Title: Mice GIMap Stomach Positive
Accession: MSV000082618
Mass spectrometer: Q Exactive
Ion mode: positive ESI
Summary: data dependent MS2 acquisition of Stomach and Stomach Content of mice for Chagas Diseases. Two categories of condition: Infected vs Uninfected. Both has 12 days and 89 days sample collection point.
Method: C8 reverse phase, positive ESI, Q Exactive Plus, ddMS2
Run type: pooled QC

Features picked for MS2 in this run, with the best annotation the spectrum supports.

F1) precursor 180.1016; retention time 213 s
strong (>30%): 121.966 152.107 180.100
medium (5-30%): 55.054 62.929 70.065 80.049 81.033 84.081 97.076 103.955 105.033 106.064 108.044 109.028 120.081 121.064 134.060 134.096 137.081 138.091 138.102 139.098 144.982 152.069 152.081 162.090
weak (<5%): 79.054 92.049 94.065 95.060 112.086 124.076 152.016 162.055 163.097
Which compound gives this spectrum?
Composition C10H14NO2+; not identified further. Estimated probability 0.98.
Fragment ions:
  55.054 = C4H7+
  70.065 = C4H8N+
  79.054 = C6H7+
  80.049 = C5H6N+
  81.033 = C5H5O+ (loss of C5H9NO)
  84.081 = C5H10N+ (loss of C5H4O2)
  92.049 = C6H6N+ (loss of C4H8O2)
  94.065 = C6H8N+ (loss of C4H6O2)
  105.033 = C7H5O+ (loss of C3H9NO)
  106.064 = C7H8N+ (loss of C3H6O2)
  108.044 = C6H6NO+ (loss of C4H8O)
  109.028 = C6H5O2+ (loss of C4H9N)
  120.081 = C8H10N+ (loss of C2H4O2)
  121.064 = C8H9O+ (loss of C2H5NO)
  124.076 = C7H10NO+ (loss of C3H4O)
  134.060 = C8H8NO+ (loss of C2H6O)
  134.096 = C9H12N+ (loss of CH2O2)
  138.091 = C8H12NO+ (loss of C2H2O)
  152.069 = C8H10NO2+ (loss of C2H4)
  152.107 = C9H14NO+ (loss of CO)
  162.090 = C10H12NO+ (loss of H2O)
  180.100 = C10H14NO2+ precursor

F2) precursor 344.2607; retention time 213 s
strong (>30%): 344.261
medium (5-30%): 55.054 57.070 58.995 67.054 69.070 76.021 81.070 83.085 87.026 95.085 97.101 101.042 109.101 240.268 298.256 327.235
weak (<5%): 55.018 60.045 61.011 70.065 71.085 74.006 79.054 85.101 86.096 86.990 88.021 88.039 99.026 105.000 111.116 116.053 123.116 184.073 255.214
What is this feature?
C19H38NO2S+; most likely C19H37NO2S as [M+H]+. No structure assigned. Estimated probability 0.98.
Fragment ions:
  55.018 = C3H3O+
  55.054 = C4H7+
  57.070 = C4H9+
  58.995 = C2H3S+
  60.045 = C2H6NO+
  61.011 = C2H5S+
  67.054 = C5H7+
  69.070 = C5H9+
  70.065 = C4H8N+
  71.085 = C5H11+
  74.006 = C2H4NS+
  76.021 = C2H6NS+
  79.054 = C6H7+
  81.070 = C6H9+
  83.085 = C6H11+
  85.101 = C6H13+
  86.096 = C5H12N+
  86.990 = C3H3OS+
  87.026 = C4H7S+
  88.021 = C3H6NS+
  88.039 = C3H6NO2+
  95.085 = C7H11+
  97.101 = C7H13+
  99.026 = C5H7S+
  101.042 = C5H9S+
  105.000 = C3H5O2S+
  109.101 = C8H13+
  111.116 = C8H15+
  116.053 = C5H10NS+
  123.116 = C9H15+
  240.268 = C16H34N+
  255.214 = C16H31S+ (loss of C3H7NO2)
  298.256 = C18H36NS+ (loss of CH2O2)
  327.235 = C19H35O2S+ (loss of NH3)
  344.261 = C19H38NO2S+ precursor
Candidates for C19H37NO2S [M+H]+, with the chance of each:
  CCCCCCCCCCCCCCCC1NC(C(=O)O)CS1 (in silico) 0.21
  not listed 0.79

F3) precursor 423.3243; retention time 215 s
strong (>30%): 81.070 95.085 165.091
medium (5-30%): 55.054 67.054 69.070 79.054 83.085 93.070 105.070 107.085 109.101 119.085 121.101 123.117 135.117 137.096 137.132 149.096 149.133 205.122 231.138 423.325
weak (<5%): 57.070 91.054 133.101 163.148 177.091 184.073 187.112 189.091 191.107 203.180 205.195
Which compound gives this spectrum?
Composition C29H43O2+; not identified further. Estimated probability 1.00.
Fragment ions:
  55.054 = C4H7+
  67.054 = C5H7+
  69.070 = C5H9+
  79.054 = C6H7+
  81.070 = C6H9+
  83.085 = C6H11+
  93.070 = C7H9+
  95.085 = C7H11+
  105.070 = C8H9+
  107.085 = C8H11+
  109.101 = C8H13+
  119.085 = C9H11+
  121.101 = C9H13+
  123.117 = C9H15+
  133.101 = C10H13+
  135.117 = C10H15+
  137.096 = C9H13O+
  137.132 = C10H17+
  149.096 = C10H13O+
  149.133 = C11H17+
  163.148 = C12H19+
  165.091 = C10H13O2+
  191.107 = C12H15O2+
  203.180 = C15H23+
  205.122 = C13H17O2+
  231.138 = C15H19O2+
  423.325 = C29H43O2+ precursor
Candidates, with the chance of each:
  Vatiquinone, CC(C)=CCCC(C)=CCCC(C)=CCCC(C)(O)CCC1=C(C)C(=O)C(C)=C(C)C1=O as [M+H-H2O]+ 0.30
  CC(C)=CCCC(C)=CC=CC(C)=CCCC1(C)CCc2c(C)c(O)c(C)c(C)c2O1 as [M+H]+ 0.10
  not listed 0.60

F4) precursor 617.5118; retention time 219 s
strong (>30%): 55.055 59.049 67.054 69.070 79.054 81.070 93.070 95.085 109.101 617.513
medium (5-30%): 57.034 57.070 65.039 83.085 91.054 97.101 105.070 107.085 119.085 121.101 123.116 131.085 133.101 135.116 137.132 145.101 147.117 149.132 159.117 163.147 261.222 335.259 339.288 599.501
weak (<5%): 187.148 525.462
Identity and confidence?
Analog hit: DG 36:6 | [M+H]+ | delta +4.0313 | +H4. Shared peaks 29, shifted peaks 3. That gives C39H68O5 ([M+H]+). Likely change: four more hydrogens. The link is tentative.
Fragment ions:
  55.055 = C4H7+
  57.034 = C3H5O+
  57.070 = C4H9+
  67.054 = C5H7+
  69.070 = C5H9+
  79.054 = C6H7+
  81.070 = C6H9+
  83.085 = C6H11+
  91.054 = C7H7+
  93.070 = C7H9+
  95.085 = C7H11+
  97.101 = C7H13+
  105.070 = C8H9+
  107.085 = C8H11+
  109.101 = C8H13+
  119.085 = C9H11+
  121.101 = C9H13+
  123.116 = C9H15+
  131.085 = C10H11+
  133.101 = C10H13+
  135.116 = C10H15+
  137.132 = C10H17+
  145.101 = C11H13+
  147.117 = C11H15+
  149.132 = C11H17+
  159.117 = C12H15+
  163.147 = C12H19+
  187.148 = C14H19+
  339.288 = C21H39O3+
  617.513 = C39H69O5+ precursor

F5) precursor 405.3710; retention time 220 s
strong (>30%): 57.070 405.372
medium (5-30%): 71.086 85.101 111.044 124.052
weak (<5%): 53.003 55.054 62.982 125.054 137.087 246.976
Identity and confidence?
Composition C27H49O2+; not identified further. Class: Phenols. Estimated probability 0.96.
Fragment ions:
  53.003 = C3HO+
  55.054 = C4H7+
  57.070 = C4H9+
  71.086 = C5H11+
  85.101 = C6H13+
  111.044 = C6H7O2+
  124.052 = C7H8O2+•
  405.372 = C27H49O2+ precursor

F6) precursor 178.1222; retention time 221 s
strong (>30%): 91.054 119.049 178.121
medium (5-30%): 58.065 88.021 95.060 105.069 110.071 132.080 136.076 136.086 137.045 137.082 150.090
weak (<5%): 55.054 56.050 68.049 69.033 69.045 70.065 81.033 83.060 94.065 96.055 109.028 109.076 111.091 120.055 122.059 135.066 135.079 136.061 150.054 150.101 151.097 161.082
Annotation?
Composition C11H16NO+; not identified further. Estimated probability 1.00.
Fragment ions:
  56.050 = C3H6N+
  58.065 = C3H8N+
  68.049 = C4H6N+
  69.033 = C4H5O+
  81.033 = C5H5O+ (loss of C6H11N)
  91.054 = C7H7+ (loss of C4H9NO)
  94.065 = C6H8N+ (loss of C5H8O)
  105.069 = C8H9+ (loss of C3H7NO)
  119.049 = C8H7O+ (loss of C3H9N)
  132.080 = C9H10N+ (loss of C2H6O)
  136.076 = C8H10NO+ (loss of C3H6)
  150.090 = C9H12NO+ (loss of C2H4)
  178.121 = C11H16NO+ precursor
Candidates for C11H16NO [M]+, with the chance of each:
  trimethyl(phenacyl)azanium, C[N+](C)(C)CC(=O)c1ccccc1 0.26
  (4-formylphenyl)methyl-trimethylazanium, C[N+](C)(C)Cc1ccc(C=O)cc1 0.07
  trimethyl-(2-oxo-1-phenylethyl)azanium, C[N+](C)(C)C(C=O)c1ccccc1 0.04
  not listed 0.63

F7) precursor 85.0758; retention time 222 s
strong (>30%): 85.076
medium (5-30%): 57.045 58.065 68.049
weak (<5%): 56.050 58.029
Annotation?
Composition C4H9N2+; not identified further. Estimated probability 1.00.
Fragment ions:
  56.050 = C3H6N+ (loss of CH3N)
  57.045 = C2H5N2+ (loss of C2H4)
  58.065 = C3H8N+ (loss of HCN)
  68.049 = C4H6N+ (loss of NH3)
  85.076 = C4H9N2+ precursor
Candidates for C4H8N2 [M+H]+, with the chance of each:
  4-aminobutanenitrile, N#CCCCN 0.11
  3,4-dihydro-2H-pyrrol-5-amine, NC1=NCCC1 0.04
  not listed 0.85

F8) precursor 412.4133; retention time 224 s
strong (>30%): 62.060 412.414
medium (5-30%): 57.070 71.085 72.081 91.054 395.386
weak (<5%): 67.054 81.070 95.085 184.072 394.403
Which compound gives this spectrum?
Lipid: NAE 24:0 (C26H53NO2, [M+H]+).
Fragment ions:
  57.070 = C4H9+
  62.060 = C2H8NO+
  71.085 = C5H11+
  72.081 = C4H10N+
  91.054 = C7H7+
  395.386 = C26H51O2+ (loss of NH3)
  412.414 = C26H54NO2+ precursor

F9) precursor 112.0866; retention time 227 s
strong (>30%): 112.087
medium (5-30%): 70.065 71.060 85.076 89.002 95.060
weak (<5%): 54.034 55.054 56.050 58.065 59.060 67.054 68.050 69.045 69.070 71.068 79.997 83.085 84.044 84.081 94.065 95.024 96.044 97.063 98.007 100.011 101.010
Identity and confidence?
Composition C5H10N3+; not identified further. Estimated probability 1.00.
Fragment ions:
  54.034 = C3H4N+ (loss of C2H6N2)
  56.050 = C3H6N+ (loss of C2H4N2)
  68.050 = C4H6N+ (loss of CH4N2)
  69.045 = C3H5N2+ (loss of C2H5N)
  70.065 = C4H8N+ (loss of CH2N2)
  71.060 = C3H7N2+ (loss of C2H3N)
  85.076 = C4H9N2+ (loss of HCN)
  95.060 = C5H7N2+ (loss of NH3)
  112.087 = C5H10N3+ precursor

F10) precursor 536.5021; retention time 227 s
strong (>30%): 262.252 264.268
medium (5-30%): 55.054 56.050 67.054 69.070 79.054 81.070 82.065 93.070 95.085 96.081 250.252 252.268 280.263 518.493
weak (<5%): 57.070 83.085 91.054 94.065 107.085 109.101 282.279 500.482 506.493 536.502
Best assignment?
[M+H]+ of Cer 34:2;O2, C34H65NO3 (rule-based lipid annotation).
Fragment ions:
  55.054 = C4H7+
  56.050 = C3H6N+
  67.054 = C5H7+
  69.070 = C5H9+
  79.054 = C6H7+
  81.070 = C6H9+
  82.065 = C5H8N+
  93.070 = C7H9+
  95.085 = C7H11+
  96.081 = C6H10N+
  250.252 = C17H32N+
  252.268 = C17H34N+
  262.252 = C18H32N+
  264.268 = C18H34N+
  280.263 = C18H34NO+
  518.493 = C34H64NO2+ (loss of H2O)
  536.502 = C34H66NO3+ precursor

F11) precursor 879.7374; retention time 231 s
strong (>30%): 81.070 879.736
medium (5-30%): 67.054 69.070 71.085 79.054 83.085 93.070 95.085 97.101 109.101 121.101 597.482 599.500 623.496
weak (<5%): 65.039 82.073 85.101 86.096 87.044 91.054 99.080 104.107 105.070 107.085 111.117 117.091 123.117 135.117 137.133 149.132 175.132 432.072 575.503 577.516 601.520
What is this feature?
C55H100NaO6+; most likely C55H100O6 as [M+Na]+. No structure assigned. Estimated probability 0.92.
Fragment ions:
  65.039 = C5H5+
  67.054 = C5H7+
  69.070 = C5H9+
  71.085 = C5H11+
  79.054 = C6H7+
  81.070 = C6H9+
  83.085 = C6H11+
  85.101 = C6H13+
  87.044 = C4H7O2+
  91.054 = C7H7+
  93.070 = C7H9+
  95.085 = C7H11+
  97.101 = C7H13+
  99.080 = C6H11O+
  105.070 = C8H9+
  107.085 = C8H11+
  109.101 = C8H13+
  117.091 = C6H13O2+
  121.101 = C9H13+
  123.117 = C9H15+
  135.117 = C10H15+
  575.503 = C37H67O4+
  597.482 = C37H66NaO4+
  879.736 = C55H100NaO6+ precursor

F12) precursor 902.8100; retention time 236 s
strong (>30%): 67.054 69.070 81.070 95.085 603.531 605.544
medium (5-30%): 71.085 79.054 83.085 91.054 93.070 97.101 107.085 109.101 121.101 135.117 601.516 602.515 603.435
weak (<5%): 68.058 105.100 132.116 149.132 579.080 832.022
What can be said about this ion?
C57H108NO6+; most likely C57H104O6 as [M+NH4]+. No structure assigned. Class: Glycerolipids. Estimated probability 0.99.
Fragment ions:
  67.054 = C5H7+
  69.070 = C5H9+
  71.085 = C5H11+
  79.054 = C6H7+
  81.070 = C6H9+
  83.085 = C6H11+
  91.054 = C7H7+
  93.070 = C7H9+
  95.085 = C7H11+
  97.101 = C7H13+
  107.085 = C8H11+
  109.101 = C8H13+
  121.101 = C9H13+
  135.117 = C10H15+
  601.516 = C39H69O4+
  602.515 = C38H68NO4+
  603.531 = C39H71O4+

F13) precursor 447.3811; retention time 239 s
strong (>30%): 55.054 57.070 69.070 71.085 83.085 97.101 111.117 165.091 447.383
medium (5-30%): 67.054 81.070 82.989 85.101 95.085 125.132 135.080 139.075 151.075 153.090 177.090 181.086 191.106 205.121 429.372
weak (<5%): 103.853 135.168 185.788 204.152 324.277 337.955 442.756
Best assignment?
Composition C29H51O3+; not identified further. Estimated probability 1.00.
Fragment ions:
  55.054 = C4H7+
  57.070 = C4H9+
  67.054 = C5H7+
  69.070 = C5H9+
  71.085 = C5H11+
  81.070 = C6H9+
  83.085 = C6H11+
  85.101 = C6H13+
  95.085 = C7H11+
  97.101 = C7H13+
  111.117 = C8H15+
  125.132 = C9H17+
  135.080 = C9H11O+
  139.075 = C8H11O2+
  151.075 = C9H11O2+
  153.090 = C9H13O2+
  165.091 = C10H13O2+
  177.090 = C11H13O2+
  181.086 = C10H13O3+
  191.106 = C12H15O2+
  205.121 = C13H17O2+
  429.372 = C29H49O2+ (loss of H2O)
  447.383 = C29H51O3+ precursor

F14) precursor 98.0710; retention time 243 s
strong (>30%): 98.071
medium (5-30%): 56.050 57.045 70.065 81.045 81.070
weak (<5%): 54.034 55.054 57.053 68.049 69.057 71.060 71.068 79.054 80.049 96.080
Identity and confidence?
Composition C4H8N3+; not identified further. Estimated probability 1.00.
Fragment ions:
  54.034 = C3H4N+ (loss of CH4N2)
  56.050 = C3H6N+ (loss of CH2N2)
  57.045 = C2H5N2+ (loss of C2H3N)
  71.060 = C3H7N2+ (loss of HCN)
  81.045 = C4H5N2+ (loss of NH3)
  98.071 = C4H8N3+ precursor

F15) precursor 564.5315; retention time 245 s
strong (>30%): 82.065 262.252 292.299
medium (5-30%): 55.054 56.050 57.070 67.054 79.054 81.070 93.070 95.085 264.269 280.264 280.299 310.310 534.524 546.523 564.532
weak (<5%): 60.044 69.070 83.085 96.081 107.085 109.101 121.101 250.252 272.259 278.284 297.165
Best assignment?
Composition C36H70NO3+; not identified further. Class: Sphingolipids. Estimated probability 1.00.
Fragment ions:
  55.054 = C4H7+
  56.050 = C3H6N+
  57.070 = C4H9+
  67.054 = C5H7+
  69.070 = C5H9+
  79.054 = C6H7+
  81.070 = C6H9+
  82.065 = C5H8N+
  93.070 = C7H9+
  95.085 = C7H11+
  262.252 = C18H32N+
  264.269 = C18H34N+
  280.299 = C19H38N+
  292.299 = C20H38N+
  310.310 = C20H40NO+
  534.524 = C35H68NO2+ (loss of CH2O)
  546.523 = C36H68NO2+ (loss of H2O)
  564.532 = C36H70NO3+ precursor

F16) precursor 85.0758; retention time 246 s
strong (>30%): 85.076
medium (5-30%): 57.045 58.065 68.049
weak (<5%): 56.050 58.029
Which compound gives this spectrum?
Composition C4H9N2+; not identified further. Estimated probability 1.00.
Fragment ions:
  56.050 = C3H6N+ (loss of CH3N)
  57.045 = C2H5N2+ (loss of C2H4)
  58.065 = C3H8N+ (loss of HCN)
  68.049 = C4H6N+ (loss of NH3)
  85.076 = C4H9N2+ precursor

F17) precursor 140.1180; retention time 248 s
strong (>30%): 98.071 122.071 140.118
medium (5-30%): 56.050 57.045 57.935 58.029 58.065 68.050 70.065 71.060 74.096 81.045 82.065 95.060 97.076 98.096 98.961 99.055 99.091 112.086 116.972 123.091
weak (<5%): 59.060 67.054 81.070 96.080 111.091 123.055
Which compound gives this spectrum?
Composition C7H14N3+; not identified further. Estimated probability 1.00.
Fragment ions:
  56.050 = C3H6N+ (loss of C4H8N2)
  57.045 = C2H5N2+ (loss of C5H9N)
  58.065 = C3H8N+ (loss of C4H6N2)
  67.054 = C5H7+ (loss of C2H7N3)
  68.050 = C4H6N+ (loss of C3H8N2)
  70.065 = C4H8N+ (loss of C3H6N2)
  71.060 = C3H7N2+ (loss of C4H7N)
  74.096 = C4H12N+ (loss of C3H2N2)
  81.045 = C4H5N2+ (loss of C3H9N)
  82.065 = C5H8N+ (loss of C2H6N2)
  95.060 = C5H7N2+ (loss of C2H7N)
  97.076 = C5H9N2+ (loss of C2H5N)
  98.071 = C4H8N3+ (loss of C3H6)
  98.096 = C6H12N+ (loss of CH2N2)
  99.091 = C5H11N2+ (loss of C2H3N)
  112.086 = C5H10N3+ (loss of C2H4)
  123.091 = C7H11N2+ (loss of NH3)
  140.118 = C7H14N3+ precursor

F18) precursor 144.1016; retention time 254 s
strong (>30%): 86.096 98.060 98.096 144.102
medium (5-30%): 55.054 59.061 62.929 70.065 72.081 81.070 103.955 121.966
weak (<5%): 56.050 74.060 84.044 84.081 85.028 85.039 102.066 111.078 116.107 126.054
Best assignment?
Composition C7H14NO2+; not identified further. Estimated probability 1.00.
Fragment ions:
  55.054 = C4H7+ (loss of C3H7NO2)
  70.065 = C4H8N+ (loss of C3H6O2)
  72.081 = C4H10N+ (loss of C3H4O2)
  81.070 = C6H9+ (loss of CH5NO2)
  86.096 = C5H12N+ (loss of C2H2O2)
  98.060 = C5H8NO+ (loss of C2H6O)
  98.096 = C6H12N+ (loss of CH2O2)
  144.102 = C7H14NO2+ precursor
